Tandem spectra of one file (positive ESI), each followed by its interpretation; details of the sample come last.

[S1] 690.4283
81.0702;6 C6H9+
87.0443;12 C4H7O2+
89.0599;57 C4H9O2+
99.0442;100 C5H7O2+
99.0805;16 C6H11O+
117.0548;5 C5H9O3+
131.0707;3
133.0861;47 C6H13O3+
143.0704;5 C7H11O3+
143.1069;9 C8H15O2+
177.1123;7 C8H17O4+
187.1331;7 C10H19O3+
231.1235;3
231.1606;3
239.1498;3
673.4017;2
ID: Ion C31H64NO15+, likely [M+NH4]+ of C31H60O15; structure open. Class: Organooxygen compounds. RT 6.9 min.
Ranked candidates for C31H60O15 [M+NH4]+: C#CCOCCOCCOCCOCCOCCOCCOCCOCCOCCOCCOCCOCCOCCOCCO, p=0.19 | C=CC(=O)OCCOCCOCCOCCOCCOCCOCCOCCOCCOCCOCCOCCOCCOCC, p=0.06 | other, p=0.75

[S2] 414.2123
199.1116;29 C14H15O+
204.1749;61 C14H22N+
217.1227;30 C14H17O2+
227.1080;27
231.1385;34 C15H19O2+
241.1227;35
245.1172;34
255.1387;37 C17H19O2+
259.1334;43
269.1176;33 C17H17O3+
273.1485;51 C17H21O3+
277.1433;25 C16H21O4+
283.1329;28 C18H19O3+
287.1279;48 C17H19O4+
291.1592;40 C17H23O4+
301.1433;78 C18H21O4+
305.1380;28 C17H21O5+
315.1590;27 C19H23O4+ loss of CH9NO4
319.1541;86 C18H23O5+ loss of C2H9NO3
329.1387;38 C19H21O5+ loss of CH11NO3
333.1700;53 C19H25O5+ loss of CH7NO3
337.1644;33 C18H25O6+ loss of C2H7NO2
347.1490;80 C19H23O6+ loss of CH9NO2
351.1808;41 C19H27O6+ loss of CH5NO2
361.1645;57 C20H25O6+ loss of 2 H2O + NH3
365.1598;67 C19H25O7+ loss of CH7NO
379.1752;100 C20H27O7+ loss of H2O + NH3
397.1873;42 C20H29O8+ loss of NH3
ID: Ion formula C20H32NO8+; adduct and structure open. RT 7.0 min.

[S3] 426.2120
119.0857;20 C9H11+
171.1169;21 C13H15+
215.1073;20 C14H15O2+
225.1286;20 C16H17O+
229.1229;22 C15H17O2+
243.1382;26 C16H19O2+
253.1235;25
257.1541;28 C17H21O2+
267.1381;27 C18H19O2+
271.1332;37
285.1488;50 C18H21O3+
299.1275;28 C18H19O4+
299.1645;23 C19H23O3+
303.1591;35 C18H23O4+
313.1434;59 C19H21O4+
317.1385;29 C18H21O5+
317.1752;20 C19H25O4+
327.1590;20 C20H23O4+ loss of CH9NO4
331.1542;62 C19H23O5+ loss of C2H9NO3
341.1388;27 C20H21O5+ loss of CH11NO3
345.1700;53 C20H25O5+ loss of CH7NO3
349.1650;43 C19H25O6+ loss of C2H7NO2
359.1494;62 C20H23O6+ loss of CH9NO2
363.1809;47 C20H27O6+ loss of CH5NO2
373.1646;49 C21H25O6+ loss of 2 H2O + NH3
377.1611;50 C20H25O7+ loss of CH7NO
391.1755;100 C21H27O7+ loss of H2O + NH3
409.1883;61
ID: Ion C21H32NO8+, likely [M+NH4]+ of C21H28O8; structure open. RT 6.9 min.

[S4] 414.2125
87.0443;46 C4H7O2+
89.0599;96 C4H9O2+
99.0441;59 C5H7O2+
133.0860;52 C6H13O3+
199.1442;45
231.1380;31 C15H19O2+
241.1229;39
255.1387;31 C17H19O2+
259.1328;48
273.1124;27
273.1488;49 C17H21O3+
283.1328;30 C18H19O3+
287.1280;45 C17H19O4+
287.1641;29 C18H23O3+
301.1432;83 C18H21O4+
305.1382;33 C17H21O5+
315.1592;36 C19H23O4+ loss of CH9NO4
319.1540;85 C18H23O5+ loss of C2H9NO3
329.1384;42 C19H21O5+ loss of CH11NO3
333.1334;28 C18H21O6+ loss of C2H11NO2
333.1701;46 C19H25O5+ loss of CH7NO3
337.1642;32 C18H25O6+ loss of C2H7NO2
347.1492;78 C19H23O6+ loss of CH9NO2
351.1813;40 C19H27O6+ loss of CH5NO2
361.1644;59 C20H25O6+ loss of 2 H2O + NH3
365.1597;60 C19H25O7+ loss of CH7NO
379.1751;100 C20H27O7+ loss of H2O + NH3
397.1902;48
ID: Ion C20H32NO8+, likely [M+NH4]+ of C20H28O8; structure open. RT 6.9 min.

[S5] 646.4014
81.0700;4 C6H9+
87.0442;7 C4H7O2+
89.0599;42 C4H9O2+
99.0442;100 C5H7O2+
99.0805;9 C6H11O+
113.0960;2
117.0547;18 C5H9O3+
133.0861;31 C6H13O3+
143.0705;2
161.0809;2
177.1128;7 C8H17O4+
447.3451;2
ID: Ion C29H60NO14+, likely [M+NH4]+ of C29H56O14; structure open. Class: Carboxylic acids and derivatives. RT 6.9 min.
Ranked candidates for C29H56O14 [M+NH4]+: C#CCOCCOCCOCCOCCOCCOCCOCCOCCOCCOCCOCCOCCOCCO, p=0.21 | other, p=0.79

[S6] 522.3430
81.0704;5 C6H9+
89.0601;5
93.0702;11 C7H9+
95.0495;10 C6H7O+
107.0857;9 C8H11+
109.0651;5 C7H9O+
110.0966;56 C7H12N+
119.0862;10 C9H11+
121.0653;5 C8H9O+
123.0810;5 C8H11O+
135.0809;5 C9H11O+
141.0548;5 C7H9O3+
147.0814;9 C10H11O+
151.0759;8 C9H11O2+
157.1021;8 C12H13+
165.0910;8 C10H13O2+
185.0967;5 C13H13O+
231.1026;5 C14H15O3+
409.1653;9
416.3201;14
427.1782;10
434.3269;21 C26H44NO4+ loss of C3H4O3
447.3510;13
487.2010;13
490.2133;5
504.3333;26 C29H46NO6+ loss of H2O
505.2097;13
522.3453;100 precursor
ID: Best ion formula, uncertain: C29H48NO7+. RT 6.8 min.

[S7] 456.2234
135.0806;31 C9H11O+
215.1079;30 C14H15O2+
241.1237;31
255.1376;29
259.1324;30 C16H19O3+
283.1330;52
287.1279;40
297.1484;34 C19H21O3+
301.1433;65
315.1216;29
315.1589;43 C19H23O4+
319.1538;31 C18H23O5+
325.1432;34 C20H21O4+
329.1385;53 C19H21O5+
343.1543;73 C20H23O5+
347.1495;41 C19H23O6+
357.1703;33 C21H25O5+ loss of CH9NO4
361.1650;83 C20H25O6+ loss of C2H9NO3
371.1487;52 C21H23O6+ loss of CH11NO3
375.1832;41
379.1790;35
389.1594;72 C21H25O7+ loss of CH9NO2
393.1969;38
403.1722;65
407.1750;61
421.1871;100 C22H29O8+ loss of H2O + NH3
439.2038;41
447.3479;37
ID: Ion C22H34NO9+, likely [M+NH4]+ of C22H30O9; structure open. RT 7.0 min.

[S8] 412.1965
89.0599;67 C4H9O2+
99.0442;100 C5H7O2+
133.0861;36 C6H13O3+
229.1229;22 C15H17O2+
243.1381;24 C16H19O2+
267.1390;23 C18H19O2+
271.1331;28 C17H19O3+
285.1121;22 C17H17O4+
289.1430;27 C17H21O4+
299.1276;33 C18H19O4+
299.1638;27 C19H23O3+
303.1228;22 C17H19O5+
303.1591;23 C18H23O4+
317.1382;51 C18H21O5+ loss of C2H9NO3
317.1751;23 C19H25O4+ loss of CH5NO4
327.1593;29
331.1537;30 C19H23O5+ loss of CH7NO3
331.1906;22
335.1486;26 C18H23O6+ loss of C2H7NO2
345.1330;35 C19H21O6+ loss of CH9NO2
345.1707;26
349.1649;36 C19H25O6+ loss of CH5NO2
359.1862;30
363.1437;43 C19H23O7+ loss of CH7NO
363.1814;24
377.1591;66 C20H25O7+ loss of H2O + NH3
377.1973;29
395.1674;52
ID: Ion C20H30NO8+, likely [M+NH4]+ of C20H26O8; structure open. RT 7.1 min.

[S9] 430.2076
215.1077;54 C14H15O2+
229.1234;43 C15H17O2+
247.1328;36 C15H19O3+
257.1179;58
261.1122;43
271.1332;41 C17H19O3+
275.1278;56
285.1121;41 C17H17O4+
289.1433;45 C17H21O4+
303.1227;63 C17H19O5+
303.1592;35 C18H23O4+
317.1386;72 C18H21O5+
317.1753;43 C19H25O4+
321.1335;62 C17H21O6+
331.1544;35 C19H23O5+ loss of CH9NO4
335.1489;91 C18H23O6+ loss of C2H9NO3
345.1330;54 C19H21O6+ loss of CH11NO3
345.1705;38
349.1648;49 C19H25O6+ loss of CH7NO3
349.2016;35
353.1596;41 C18H25O7+ loss of C2H7NO2
363.1440;100 C19H23O7+ loss of CH9NO2
363.1819;37
367.1775;39
377.1566;53
381.1527;68
395.1679;90
413.1804;43 C20H29O9+ loss of NH3
ID: Ion C20H32NO9+, likely [M+NH4]+ of C20H28O9; structure open. RT 7.0 min.

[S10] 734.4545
81.0702;5 C6H9+
87.0443;10 C4H7O2+
89.0599;57 C4H9O2+
99.0442;100 C5H7O2+
99.0806;9 C6H11O+
113.0963;2
117.0548;10 C5H9O3+
131.0704;3
133.0861;46 C6H13O3+
143.1068;3
161.0810;3
177.1125;13 C8H17O4+
187.1334;2
231.1601;3
ID: Ion C33H68NO16+, likely [M+NH4]+ of C33H64O16; structure open. RT 7.1 min.

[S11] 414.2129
87.0442;53 C4H7O2+
89.0599;61 C4H9O2+
99.0442;67 C5H7O2+
133.0862;35 C6H13O3+
133.1010;24 C10H13+
173.0965;24 C12H13O+
213.1280;24 C15H17O+
231.1382;27 C15H19O2+
241.1235;27
255.1382;32 C17H19O2+
259.1326;33
273.1487;42 C17H21O3+
283.1331;30 C18H19O3+
287.1277;40 C17H19O4+
301.1435;69 C18H21O4+
305.1384;33 C17H21O5+
315.1591;26 C19H23O4+ loss of CH9NO4
319.1540;66 C18H23O5+ loss of C2H9NO3
329.1381;37 C19H21O5+ loss of CH11NO3
333.1700;49 C19H25O5+ loss of CH7NO3
337.1648;30 C18H25O6+ loss of C2H7NO2
347.1493;78 C19H23O6+ loss of CH9NO2
351.1807;38 C19H27O6+ loss of CH5NO2
361.1646;50 C20H25O6+ loss of 2 H2O + NH3
365.1606;65 C19H25O7+ loss of CH7NO
379.1361;26
379.1754;100 C20H27O7+ loss of H2O + NH3
397.1900;50
ID: Ion C20H32NO8+, likely [M+NH4]+ of C20H28O8; structure open. RT 6.8 min.

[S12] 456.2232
89.0599;44 C4H9O2+
99.0441;100 C5H7O2+
107.0858;22 C8H11+
133.0861;30 C6H13O3+
241.1234;24 C16H17O2+
255.1381;26
269.1179;22
273.1480;23 C17H21O3+
283.1331;39
287.1278;25
301.1436;40
311.1274;32 C19H19O4+
315.1587;24 C19H23O4+
329.1383;32 C19H21O5+
329.1750;22 C20H25O4+
343.1542;52 C20H23O5+
347.1495;35 C19H23O6+
361.1648;55 C20H25O6+ loss of C2H9NO3
365.1609;27 C19H25O7+ loss of C3H9NO2
371.1485;40 C21H23O6+ loss of CH11NO3
375.1493;21
375.1821;31
389.1582;60
393.1968;26
403.1709;35
407.1726;53
421.1853;67 C22H29O8+ loss of H2O + NH3
439.2016;34
ID: Ion C22H34NO9+, likely [M+NH4]+ of C22H30O9; structure open. RT 7.2 min.

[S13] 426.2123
215.1072;22 C14H15O2+
215.1283;85 C11H19O4+
225.1277;23 C16H17O+
229.1226;26 C15H17O2+
243.1378;29 C16H19O2+
253.1230;30
257.1541;23 C17H21O2+
267.1380;23 C18H19O2+
271.1329;35
285.1485;41 C18H21O3+
289.1431;28 C17H21O4+
299.1278;35 C18H19O4+
299.1637;26 C19H23O3+
303.1590;34 C18H23O4+
313.1433;60 C19H21O4+
317.1386;36 C18H21O5+
317.1750;26 C19H25O4+
327.1592;25 C20H23O4+ loss of CH9NO4
331.1538;72 C19H23O5+ loss of C2H9NO3
341.1385;30 C20H21O5+ loss of CH11NO3
345.1700;56 C20H25O5+ loss of CH7NO3
349.1651;35 C19H25O6+ loss of C2H7NO2
359.1491;62 C20H23O6+ loss of CH9NO2
363.1811;51 C20H27O6+ loss of CH5NO2
373.1644;54 C21H25O6+ loss of 2 H2O + NH3
377.1599;64 C20H25O7+ loss of CH7NO
391.1753;100 C21H27O7+ loss of H2O + NH3
409.1879;70
ID: Ion C21H32NO8+, likely [M+NH4]+ of C21H28O8; structure open. RT 7.0 min.

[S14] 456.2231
99.0442;29 C5H7O2+
217.1217;28 C14H17O2+
241.1236;35 C16H17O2+
255.1400;29
273.1493;30 C17H21O3+
283.1330;43
287.1279;34
297.1479;31
301.1433;36
311.1273;32 C19H19O4+
315.1587;43 C19H23O4+
325.1432;34 C20H21O4+
329.1383;54 C19H21O5+
343.1544;79 C20H23O5+
347.1495;38 C19H23O6+
357.1703;28 C21H25O5+ loss of CH9NO4
361.1651;84 C20H25O6+ loss of C2H9NO3
371.1488;54 C21H23O6+ loss of CH11NO3
375.1397;37
375.1825;35
379.1769;41
389.1598;72 C21H25O7+ loss of CH9NO2
393.1951;29
403.1713;49
407.1713;72 C21H27O8+ loss of CH7NO
421.1862;100 C22H29O8+ loss of H2O + NH3
439.2003;32
447.3486;40
ID: Ion C22H34NO9+, likely [M+NH4]+ of C22H30O9; structure open. RT 7.1 min.

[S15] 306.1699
93.0700;7 C7H9+
105.0699;3
143.0857;2
149.0599;14 C9H9O2+
151.0756;11 C9H11O2+
155.0858;3
197.1327;15 C15H17+
199.1483;6 C15H19+
207.1175;4
211.1124;3
215.1435;13 C15H19O+ loss of C2H5NO3
225.1279;26 C16H17O+ loss of CH7NO3
227.1435;12 C16H19O+ loss of CH5NO3
243.1382;33 C16H19O2+ loss of CH5NO2
253.1225;7 C17H17O2+ loss of 2 H2O + NH3
271.1331;100 C17H19O3+ loss of H2O + NH3
289.1435;67 C17H21O4+ loss of NH3
306.1698;6 precursor
ID: Ion C17H24NO4+, likely [M+NH4]+ of C17H20O4; structure open. RT 7.0 min.

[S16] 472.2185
81.0702;22 C6H9+
89.0598;16 C4H9O2+
95.0495;10 C6H7O+
99.0807;21 C6H11O+
117.0548;100 C5H9O3+
143.1068;14 C8H15O2+
171.1019;16 C9H15O3+
257.1180;12 C16H17O3+
271.1331;11
299.1277;14
313.1433;13 C19H21O4+
317.1385;16
327.1228;14 C19H19O5+
327.1598;10 C20H23O4+
331.1543;13 C19H23O5+
345.1329;14 C19H21O6+
359.1492;21 C20H23O6+
363.1440;11 C19H23O7+
377.1590;20 C20H25O7+ loss of C2H9NO3
387.1372;10
391.1774;13
395.1701;10 C20H27O8+ loss of C2H7NO2
405.1537;69
419.1638;13
423.1648;37 C21H27O9+ loss of CH7NO
437.1784;25
447.3458;12
455.1907;11 C22H31O10+ loss of NH3
ID: Ion C22H34NO10+, likely [M+NH4]+ of C22H30O10; structure open. RT 6.8 min.

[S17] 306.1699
81.0701;5 C6H9+
93.0700;15 C7H9+
105.0700;6 C8H9+
107.0856;4
119.0491;4
121.0649;4
143.0856;4 C11H11+
147.0441;6 C9H7O2+
149.0598;3
151.0755;12 C9H11O2+
155.0856;2
157.1013;3
163.0755;2
197.0962;2
197.1326;11 C15H17+
199.1483;4
207.1172;8 C16H15+ loss of CH9NO4
215.1434;10 C15H19O+ loss of C2H5NO3
225.1277;34 C16H17O+ loss of CH7NO3
243.1381;31 C16H19O2+ loss of CH5NO2
253.1224;4
271.1329;49 C17H19O3+ loss of H2O + NH3
289.1433;100 C17H21O4+ loss of NH3
306.1696;6 precursor
ID: Ion C17H24NO4+, likely [M+NH4]+ of C17H20O4; structure open. RT 7.1 min.

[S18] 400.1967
189.0911;26 C12H13O2+
203.1062;23 C13H15O2+
217.1231;27 C14H17O2+
227.1078;33
245.1177;36
259.1331;39 C16H19O3+
273.1126;44 C16H17O4+
273.1485;28 C17H21O3+
277.1438;28 C16H21O4+
287.1281;67 C17H19O4+
287.1641;40 C18H23O3+
291.1230;33 C16H19O5+
291.1593;28 C17H23O4+
305.1384;82 C17H21O5+ loss of C2H9NO3
315.1224;27 C18H19O5+ loss of CH11NO3
315.1591;33
319.1544;40 C18H23O5+ loss of CH7NO3
323.1492;33 C17H23O6+ loss of C2H7NO2
333.1331;67 C18H21O6+ loss of CH9NO2
333.1698;40
337.1647;40 C18H25O6+ loss of CH5NO2
347.1487;25 C19H23O6+ loss of 2 H2O + NH3
347.1859;33
351.1441;77 C18H23O7+ loss of CH7NO
351.1817;24
365.1596;100 C19H25O7+ loss of H2O + NH3
365.1980;29
383.1689;44
ID: Ion C19H30NO8+, likely [M+NH4]+ of C19H26O8; structure open. RT 7.1 min.

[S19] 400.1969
203.1075;26 C13H15O2+
217.1230;29 C14H17O2+
227.1075;34
231.1379;33 C15H19O2+
245.1177;48
259.1331;56 C16H19O3+
273.1127;41 C16H17O4+
273.1459;32
277.1432;32 C16H21O4+
287.1278;55 C17H19O4+
287.1642;48 C18H23O3+
291.1229;31 C16H19O5+
291.1586;28 C17H23O4+
301.1433;27 C18H21O4+ loss of CH9NO4
305.1382;89 C17H21O5+ loss of C2H9NO3
315.1223;28 C18H19O5+ loss of CH11NO3
315.1588;33
319.1541;55 C18H23O5+ loss of CH7NO3
323.1493;37 C17H23O6+ loss of C2H7NO2
333.1331;71 C18H21O6+ loss of CH9NO2
333.1700;36
337.1646;50 C18H25O6+ loss of CH5NO2
347.1485;40 C19H23O6+ loss of 2 H2O + NH3
347.1859;46
351.1440;74 C18H23O7+ loss of CH7NO
365.1593;100 C19H25O7+ loss of H2O + NH3
365.1976;38
383.1698;61 C19H27O8+ loss of NH3
ID: Ion C19H30NO8+, likely [M+NH4]+ of C19H26O8; structure open. RT 6.9 min.

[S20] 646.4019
81.0701;9 C6H9+
87.0442;9 C4H7O2+
89.0599;52 C4H9O2+
99.0442;100 C5H7O2+
99.0806;18 C6H11O+
107.0702;3
117.0547;6 C5H9O3+
131.0704;2
133.0860;35 C6H13O3+
143.0705;4 C7H11O3+
143.1067;7 C8H15O2+
177.1124;10 C8H17O4+
187.1329;7 C10H19O3+
215.1282;4
231.1234;3
231.1601;3
447.3463;3
629.3733;3
ID: Ion C29H60NO14+, likely [M+NH4]+ of C29H56O14; structure open. RT 6.8 min.
Ranked candidates for C29H56O14 [M+NH4]+: C#CCOCCOCCOCCOCCOCCOCCOCCOCCOCCOCCOCCOCCOCCO, p=0.21 | other, p=0.79

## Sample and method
Source given for the study: environmental samples
Instrument: Q Exactive
Preparation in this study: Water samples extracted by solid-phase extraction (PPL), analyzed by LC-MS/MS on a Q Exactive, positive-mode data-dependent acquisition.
Setting: coral reef, Moorea
Extract: solid-phase extraction (PPL)
Material: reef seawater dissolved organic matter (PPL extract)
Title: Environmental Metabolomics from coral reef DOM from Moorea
Keywords: DOM, Coral Reef, Moorea, Diossolved Organic Matter, Environmental Metabolomics
Repository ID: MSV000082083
